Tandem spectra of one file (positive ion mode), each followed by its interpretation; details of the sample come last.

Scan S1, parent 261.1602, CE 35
- MZ 60.0808; int 25.9; annotation C3H10N+
- MZ 85.0285; int 5.4; annotation C4H5O2+ (loss of C11H16N2)
- MZ 86.0318; int 2.5
- MZ 95.0856; int 1.2
- MZ 119.0857; int 4.0; annotation C9H11+ (loss of C6H10N2O2)
- MZ 137.0961; int 5.4; annotation C9H13O+ (loss of C6H8N2O)
- MZ 144.0446; int 1.5
- MZ 160.0758; int 48.0; annotation C10H10NO+ (loss of C5H11NO)
- MZ 161.0792; int 4.5
- MZ 165.0911; int 1.5
- MZ 170.0601; int 2.5
- MZ 201.1122; int 1.4
- MZ 202.0865; int 100.0; annotation C12H12NO2+ (loss of C3H9N)
- MZ 202.1160; int 1.8
- MZ 203.0901; int 13.0
Which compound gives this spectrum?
Composition C15H21N2O2+; not identified further. Likely class: Carboxylic acids and derivatives. Estimated probability 1.00. Retention 364 s.

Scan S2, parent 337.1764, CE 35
- MZ 60.0808; int 19.1; annotation C3H10N+
- MZ 85.0285; int 99.5; annotation C4H5O2+
- MZ 86.0320; int 4.9
- MZ 94.0652; int 59.2; annotation C6H8N+
- MZ 95.0686; int 5.1
- MZ 130.0651; int 3.1
- MZ 130.0865; int 4.4; annotation C6H12NO2+
- MZ 144.1023; int 11.3; annotation C7H14NO2+ (loss of C10H11NO3)
- MZ 148.0759; int 69.8; annotation C9H10NO+ (loss of C8H15NO4)
- MZ 149.0795; int 6.7
- MZ 162.1126; int 3.5
- MZ 176.0708; int 100.0; annotation C10H10NO2+ (loss of C7H15NO3)
- MZ 177.0743; int 13.5
- MZ 185.0448; int 18.7; annotation C8H9O5+ (loss of C9H16N2)
- MZ 194.0815; int 19.5; annotation C10H12NO3+ (loss of C7H13NO2)
- MZ 278.1027; int 23.0; annotation C14H16NO5+ (loss of C3H9N)
- MZ 279.1062; int 4.1
- MZ 337.1764; int 65.0; annotation C17H25N2O5+ (precursor)
Annotation?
Likely formula C17H24N2O5 ([M+H]+, ion C17H25N2O5+). Estimated probability 0.90. Retention 366 s.
Candidates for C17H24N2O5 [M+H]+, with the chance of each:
22% C[N+](C)(C)CC(CC(=O)[O-])OC(=O)CCC(=O)Nc1ccccc1 (in silico)
78% other

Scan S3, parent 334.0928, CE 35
- MZ 85.0286; int 6.3; annotation C4H5O2+
- MZ 102.1278; int 6.2
- MZ 125.0962; int 7.7
- MZ 129.0660; int 5.5
- MZ 130.0652; int 100.0; annotation C9H8N+
- MZ 131.0686; int 9.3
- MZ 141.0184; int 6.9; annotation C6H5O4+ (loss of C10H11NO3)
- MZ 147.0442; int 16.1; annotation C9H7O2+ (loss of C7H9NO5)
- MZ 170.0603; int 19.2; annotation C11H8NO+ (loss of C5H8O6)
- MZ 172.0759; int 4.4; annotation C11H10NO+ (loss of C5H6O6)
- MZ 184.0760; int 5.0; annotation C12H10NO+ (loss of C4H6O6)
- MZ 189.1234; int 3.3
- MZ 196.0759; int 6.3; annotation C13H10NO+ (loss of C3H6O6)
- MZ 212.0707; int 4.4; annotation C13H10NO2+ (loss of C3H6O5)
- MZ 213.0788; int 6.6
- MZ 221.0924; int 3.3
- MZ 241.0733; int 3.8
- MZ 270.0761; int 5.6; annotation C15H12NO4+ (loss of CH2O2 + H2O)
Annotation?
Ion formula probably C16H16NO7+. Estimated probability 0.63. Retention 368 s.

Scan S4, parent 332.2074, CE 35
- MZ 60.0808; int 35.2; annotation C3H10N+
- MZ 85.0285; int 82.0; annotation C4H5O2+
- MZ 97.1013; int 12.8; annotation C7H13+
- MZ 107.0856; int 3.4
- MZ 125.0962; int 42.8; annotation C8H13O+
- MZ 135.0806; int 3.8
- MZ 143.1069; int 5.1; annotation C8H15O2+ (loss of C8H15NO4)
- MZ 144.1021; int 8.2; annotation C7H14NO2+ (loss of C9H16O4)
- MZ 153.0913; int 9.3; annotation C9H13O2+ (loss of C7H17NO4)
- MZ 171.1018; int 100.0; annotation C9H15O3+ (loss of C7H15NO3)
- MZ 172.1052; int 11.8
- MZ 189.1124; int 47.9; annotation C9H17O4+ (loss of C7H13NO2)
- MZ 190.1158; int 3.9
- MZ 227.1281; int 11.2; annotation C12H19O4+ (loss of C4H11NO2)
- MZ 255.1231; int 20.5; annotation C13H19O5+ (loss of C3H11NO)
- MZ 273.1337; int 23.8; annotation C13H21O6+ (loss of C3H9N)
- MZ 274.1368; int 4.6
- MZ 332.2072; int 73.6; annotation C16H30NO6+ (precursor)
Annotation?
[M+H]+ of CAR 9:1;O2, C16H29NO6 (rule-based lipid annotation). Retention 370 s.

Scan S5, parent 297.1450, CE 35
- MZ 84.0810; int 3.4
- MZ 130.0865; int 3.9
- MZ 134.0966; int 100.0; annotation C9H12N+ (loss of C5H9NO5)
- MZ 135.0999; int 10.2
- MZ 174.0918; int 3.8
- MZ 176.1072; int 4.2; annotation C11H14NO+ (loss of C3H7NO4)
- MZ 191.1184; int 9.9; annotation C11H15N2O+ (loss of C3H6O4)
- MZ 192.1022; int 96.1; annotation C11H14NO2+ (loss of C3H7NO3)
- MZ 193.1057; int 10.8
- MZ 193.1337; int 3.4
- MZ 197.1288; int 49.0; annotation C10H17N2O2+ (loss of C4H4O3)
- MZ 198.1324; int 4.5
- MZ 209.1288; int 17.5; annotation C11H17N2O2+ (loss of C3H4O3)
- MZ 221.1290; int 3.8
- MZ 239.1395; int 49.5; annotation C12H19N2O3+ (loss of C2H2O2)
- MZ 240.1430; int 6.1
- MZ 251.1395; int 19.0; annotation C13H19N2O3+ (loss of CH2O2)
- MZ 255.1344; int 19.0; annotation C12H19N2O4+ (loss of C2H2O)
What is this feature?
Likely formula C14H20N2O5 ([M+H]+, ion C14H21N2O5+). Likely class: Carboxylic acids and derivatives. Estimated probability 0.99. Retention 371 s.
Candidates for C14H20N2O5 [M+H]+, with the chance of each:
11% CC(=O)NC(CCCCn1cccc1C(=O)CO)C(=O)O (in silico)
3% CC(=O)NC(CCCCn1c(C=O)ccc1CO)C(=O)O (in silico)
86% other

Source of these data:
MS platform: Thermo Orbitrap Exploris 480
Sample: run type: pooled QC; chromatography: Reversed phase; ACQUITY UPLC HSS C18 (100 x 2.1mm,1.8um); material: Urine; sample source: Solvent Mixture
Title: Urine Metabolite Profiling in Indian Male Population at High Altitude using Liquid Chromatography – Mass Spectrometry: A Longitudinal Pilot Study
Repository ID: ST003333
